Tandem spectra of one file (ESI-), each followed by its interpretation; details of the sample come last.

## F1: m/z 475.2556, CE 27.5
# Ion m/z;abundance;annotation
415.234;27;C21H35O8-
137.025;4;C7H5O3-
101.024;4;C4H5O3-
71.014;5;C3H3O2-
59.014;100;C2H3O2-
ID: Ion formula C23H39O10-; adduct and structure open.

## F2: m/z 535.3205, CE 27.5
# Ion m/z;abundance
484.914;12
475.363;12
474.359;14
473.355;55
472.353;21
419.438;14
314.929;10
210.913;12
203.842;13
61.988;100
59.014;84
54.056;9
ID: No confident match or formula.

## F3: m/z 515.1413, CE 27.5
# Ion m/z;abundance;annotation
515.141;26;precursor
323.078;28;C15H15O8-
191.056;100;C7H11O6-
179.035;3;
161.025;55;C9H5O3-
160.017;4;
135.045;3;
133.030;10;C8H5O2-
127.040;3;
93.035;5;C6H5O-
85.030;12;C4H5O2-
ID: Ion formula C22H27O14-; adduct and structure open.

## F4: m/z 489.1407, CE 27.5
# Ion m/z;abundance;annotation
489.142;4;precursor
445.152;35;C23H25O9-
193.051;61;C10H9O4-
175.040;41;C10H7O3-
173.046;4;C7H9O5-
160.017;44;
149.061;5;C9H9O2-
134.037;100;C8H6O2-•
132.022;10;
117.035;10;C8H5O-
89.040;3;
71.014;4;
59.014;4;C2H3O2-
ID: Likely formula C24H26O11 ([M-H]-, ion C24H25O11-).
Possible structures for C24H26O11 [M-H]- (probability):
  0.13 COc1cc(C=CC(=O)OCC2OC(OC(C(=O)O)c3ccccc3)C(O)C(O)C2O)ccc1O (in silico)
  0.87 not listed

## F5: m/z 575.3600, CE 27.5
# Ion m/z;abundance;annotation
575.360;68;precursor
315.144;14;C15H23O7-
297.134;4;
277.218;67;C18H29O2-
241.109;12;C12H17O5-
197.119;100;C11H17O3-
179.108;25;C11H15O2-
161.098;10;C11H13O-
151.113;8;C10H15O-
69.035;11;C4H5O-
ID: Likely formula C33H52O8 ([M-H]-, ion C33H51O8-).

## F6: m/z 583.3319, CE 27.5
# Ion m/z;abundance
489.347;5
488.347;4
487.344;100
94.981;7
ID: Unassigned.

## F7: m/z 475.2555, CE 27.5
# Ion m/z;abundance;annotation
415.234;16;C21H35O8-
161.046;8;C6H9O5-
119.035;6;C4H7O4-
113.024;8;C5H5O3-
101.024;11;C4H5O3-
89.024;15;C3H5O3-
85.029;7;C4H5O2-
73.030;3;
71.014;17;C3H3O2-
59.014;100;C2H3O2-
ID: Ion formula C23H39O10-; adduct and structure open.

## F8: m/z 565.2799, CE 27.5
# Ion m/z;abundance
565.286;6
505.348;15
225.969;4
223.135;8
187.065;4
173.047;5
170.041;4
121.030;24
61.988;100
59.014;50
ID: Not annotated.

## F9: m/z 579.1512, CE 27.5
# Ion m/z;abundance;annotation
399.109;13;C21H19O8-
335.079;11;
277.072;6;C14H13O6-
179.036;6;C9H7O4-
173.046;8;C7H9O5-
161.025;4;C9H5O3-
155.035;5;C7H7O4-
137.025;24;C7H5O3-
135.045;23;C8H7O2-
121.030;100;C7H5O2-
93.035;14;C6H5O-
59.014;50;C2H3O2-
ID: Likely formula C30H28O12 ([M-H]-, ion C30H27O12-).

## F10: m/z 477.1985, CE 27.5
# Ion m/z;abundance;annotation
153.092;4;
135.046;5;C8H7O2-
121.030;14;C7H5O2-
89.024;5;C3H5O3-
88.988;100;C2HO4-
71.014;4;C3H3O2-
60.993;16;CHO3-
59.014;7;C2H3O2-
ID: Ion formula C21H33O12-; adduct and structure open.

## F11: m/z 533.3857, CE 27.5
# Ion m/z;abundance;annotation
473.365;40;C30H49O4-
347.260;4;
59.014;100;C2H3O2-
ID: Ion formula C32H53O6-; adduct and structure open.

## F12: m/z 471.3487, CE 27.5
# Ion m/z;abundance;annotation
471.352;28;precursor
453.339;15;C30H45O3-
441.336;7;
437.309;3;
427.359;15;C29H47O2-
409.349;11;C29H45O-
407.333;100;C29H43O-
391.302;14;C28H39O-
377.285;5;C27H37O-
375.269;4;
69.035;4;
60.993;7;CHO3-
ID: Ion formula C30H47O4-; adduct and structure open.

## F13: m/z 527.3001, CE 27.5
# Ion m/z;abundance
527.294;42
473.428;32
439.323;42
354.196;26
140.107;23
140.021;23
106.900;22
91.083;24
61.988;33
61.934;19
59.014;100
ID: Unassigned.

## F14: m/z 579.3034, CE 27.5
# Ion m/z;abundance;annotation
519.281;83;C25H43O11-
357.229;18;C19H33O6-
161.046;15;C6H9O5-
135.045;4;C8H7O2-
121.030;60;C7H5O2-
113.025;23;C5H5O3-
101.024;43;C4H5O3-
99.009;10;C4H3O3-
95.014;5;C5H3O2-
89.025;13;C3H5O3-
85.030;31;C4H5O2-
83.014;12;C4H3O2-
73.029;20;C3H5O2-
71.014;56;C3H3O2-
61.989;4;
59.014;100;C2H3O2-
57.035;5;C3H5O-
55.019;8;C3H3O-
ID: Ion formula C27H47O13-; adduct and structure open.

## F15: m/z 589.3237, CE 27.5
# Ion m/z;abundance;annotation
293.213;100;C18H29O3-
275.202;89;C18H27O2-
253.093;36;C9H17O8-
235.170;61;C15H23O2-
231.212;3;
209.119;3;
173.046;3;
161.046;4;
121.030;11;C7H5O2-
101.025;15;C4H5O3-
89.024;10;C3H5O3-
83.050;3;
71.014;11;C3H3O2-
61.989;11;
59.014;43;C2H3O2-
ID: Ion formula C29H49O12-; adduct and structure open.

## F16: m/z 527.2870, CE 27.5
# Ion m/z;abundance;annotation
527.287;100;precursor
277.217;55;C18H29O2-
267.072;6;C9H15O9-
249.062;5;C9H13O8-
175.024;2;
113.025;26;C5H5O3-
99.009;9;C4H3O3-
95.014;8;C5H3O2-
89.025;9;C3H5O3-
87.009;10;C3H3O3-
85.030;25;C4H5O2-
75.009;18;C2H3O3-
72.993;6;C2HO3-
71.014;23;C3H3O2-
59.014;20;C2H3O2-
57.035;3;C3H5O-
ID: Likely formula C27H44O10 ([M-H]-, ion C27H43O10-).
Possible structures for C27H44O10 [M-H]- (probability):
  0.15 CCC=CCC=CCC=CCCCCCCCC(=O)OCC(O)COC1OC(C(=O)O)C(O)C(O)C1O (in silico)
  0.03 CCC=CCC=CCC=CCCCCCCCC(=O)OCC(CO)OC1OC(C(=O)O)C(O)C(O)C1O (in silico)
  0.82 not listed

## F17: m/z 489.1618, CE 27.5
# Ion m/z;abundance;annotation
489.163;67;precursor
235.061;14;C12H11O5-
211.077;37;C14H11O2-
193.051;39;C10H9O4-
175.040;92;C10H7O3-
160.017;100;
151.061;12;C5H11O5-
145.051;14;C6H9O4-
135.045;13;C8H7O2-
134.037;46;C8H6O2-•
132.022;20;
127.040;20;C6H7O3-
121.030;25;C7H5O2-
101.024;12;C4H5O3-
89.024;18;C3H5O3-
85.030;41;C4H5O2-
71.014;23;C3H3O2-
59.014;37;C2H3O2-
ID: Likely formula C21H30O13 ([M-H]-, ion C21H29O13-). Likely class: Fatty Acyls.
Possible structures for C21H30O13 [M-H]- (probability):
  0.11 COc1cc(C=CC(=O)OCC2OC(OCC(O)C(O)C(O)CO)C(O)C(O)C2O)ccc1O (in silico)
  0.89 not listed

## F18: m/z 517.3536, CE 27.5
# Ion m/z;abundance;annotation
471.349;100;C30H47O4-
59.014;9;C2H3O2-
ID: Ion formula C31H49O6-; adduct and structure open.

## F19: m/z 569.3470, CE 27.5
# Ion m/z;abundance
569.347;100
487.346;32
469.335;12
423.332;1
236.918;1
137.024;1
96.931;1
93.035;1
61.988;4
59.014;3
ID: Unknown.

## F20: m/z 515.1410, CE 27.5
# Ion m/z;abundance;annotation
515.141;27;precursor
323.078;25;C15H15O8-
191.056;100;C7H11O6-
179.035;4;C9H7O4-
173.046;4;
161.025;66;C9H5O3-
160.017;4;
135.045;4;
133.030;9;C8H5O2-
127.040;4;
96.960;52;
93.035;8;C6H5O-
85.030;14;C4H5O2-
59.014;4;C2H3O2-
ID: Ion formula C22H27O14-; adduct and structure open.

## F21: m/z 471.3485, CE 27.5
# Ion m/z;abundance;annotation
471.349;100;precursor
453.338;53;C30H45O3-
451.323;12;
423.290;2;
411.328;4;C28H43O2-
407.333;11;C29H43O-
405.316;6;C29H41O-
391.301;7;C28H39O-
97.066;5;C6H9O-
ID: Ion formula C30H47O4-; adduct and structure open. Likely class: Prenol lipids.

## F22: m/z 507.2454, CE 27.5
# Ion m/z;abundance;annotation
447.224;100;C21H35O10-
315.182;17;C16H27O6-
211.135;19;C12H19O3-
161.046;13;C6H9O5-
145.030;15;C9H5O2-
137.025;12;C7H5O3-
113.025;21;C5H5O3-
101.024;40;C4H5O3-
99.009;10;C4H3O3-
93.034;12;C6H5O-
89.025;23;C3H5O3-
88.988;22;C2HO4-
85.030;26;C4H5O2-
82.954;28;
73.029;20;C3H5O2-
71.014;59;C3H3O2-
61.988;12;
59.014;54;C2H3O2-
ID: Ion formula C23H39O12-; adduct and structure open.

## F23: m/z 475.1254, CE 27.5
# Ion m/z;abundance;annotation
475.126;6;precursor
415.234;4;
388.207;6;
353.089;7;C16H17O9-
335.078;10;C16H15O8-
295.083;36;C14H15O7-
179.035;4;
173.046;100;C7H9O5-
161.025;6;C9H5O3-
155.035;7;C7H7O4-
137.025;42;C7H5O3-
135.045;15;C8H7O2-
121.030;30;C7H5O2-
111.045;5;C6H7O2-
93.035;32;C6H5O-
89.024;3;
71.014;8;C3H3O2-
59.014;21;C2H3O2-
ID: Likely formula C23H24O11 ([M-H]-, ion C23H23O11-).

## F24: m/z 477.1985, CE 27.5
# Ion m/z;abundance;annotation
477.198;17;precursor
417.250;12;
361.151;6;C16H25O9-
345.156;7;C16H25O8-
197.119;8;C11H17O3-
169.124;8;C10H17O2-
161.046;4;C6H9O5-
153.092;8;C9H13O2-
121.030;9;C7H5O2-
113.024;6;C5H5O3-
101.024;10;C4H5O3-
89.024;10;C3H5O3-
88.988;100;C2HO4-
85.030;8;C4H5O2-
73.029;5;C3H5O2-
71.014;17;C3H3O2-
60.993;16;CHO3-
59.014;75;C2H3O2-
ID: Ion formula C21H33O12-; adduct and structure open.

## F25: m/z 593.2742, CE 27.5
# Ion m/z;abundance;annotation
593.275;100;precursor
315.049;14;C9H16O10P-
277.218;79;C18H29O2-
241.012;31;C6H10O8P-
223.001;13;C6H8O7P-
152.996;100;C3H6O5P-
96.970;16;H2O4P-
78.959;86;O3P-
59.014;5;C2H3O2-
ID: Lipid: LPI 18:3 (C27H47O12P, [M-H]-).

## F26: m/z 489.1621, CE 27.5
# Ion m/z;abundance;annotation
489.162;57;precursor
265.071;7;
205.051;12;C11H9O4-
181.072;5;C6H13O6-
177.056;4;C10H9O3-
175.041;8;C10H7O3-
163.040;36;C9H7O3-
161.061;8;C10H9O2-
160.017;9;
145.030;100;C9H5O2-
134.038;4;
121.029;4;
119.050;28;C8H7O-
117.035;24;C8H5O-
101.025;8;C4H5O3-
89.024;8;C3H5O3-
71.014;10;C3H3O2-
59.014;12;C2H3O2-
ID: Likely formula C21H30O13 ([M-H]-, ion C21H29O13-). Likely class: Fatty Acyls.
Possible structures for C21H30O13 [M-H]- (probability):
  0.16 O=C(C=Cc1ccc(O)cc1)OCC1OC(OCC(O)C(O)C(O)C(O)CO)C(O)C(O)C1O (in silico)
  0.84 not listed

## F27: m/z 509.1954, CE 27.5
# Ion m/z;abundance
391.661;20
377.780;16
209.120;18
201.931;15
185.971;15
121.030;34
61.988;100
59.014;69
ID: Not annotated.

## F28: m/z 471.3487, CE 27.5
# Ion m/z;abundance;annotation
471.350;100;precursor
453.336;2;
427.358;4;C29H47O2-
411.328;23;C28H43O2-
409.311;5;C28H41O2-
289.218;6;C19H29O2-
287.202;2;C19H27O2-
97.029;2;C5H5O2-
57.035;1;C3H5O-
ID: Ion formula probably C30H47O4-.

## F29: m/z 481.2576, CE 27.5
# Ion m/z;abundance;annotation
481.258;52;precursor
253.217;54;C16H29O2-
245.043;100;C6H14O8P-
171.006;26;C3H8O6P-
152.996;79;C3H6O5P-
96.970;5;H2O4P-
78.959;57;O3P-
ID: LPG 16:1, C22H43O9P, [M-H]-; lysophosphatidylglycerol by its class-specific fragments.

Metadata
Species named by the depositors: Prunus persica
Acquired on: Q Exactive
Dataset: Reference metabolome of Prunus persica, several tissues, redundant spectra removed
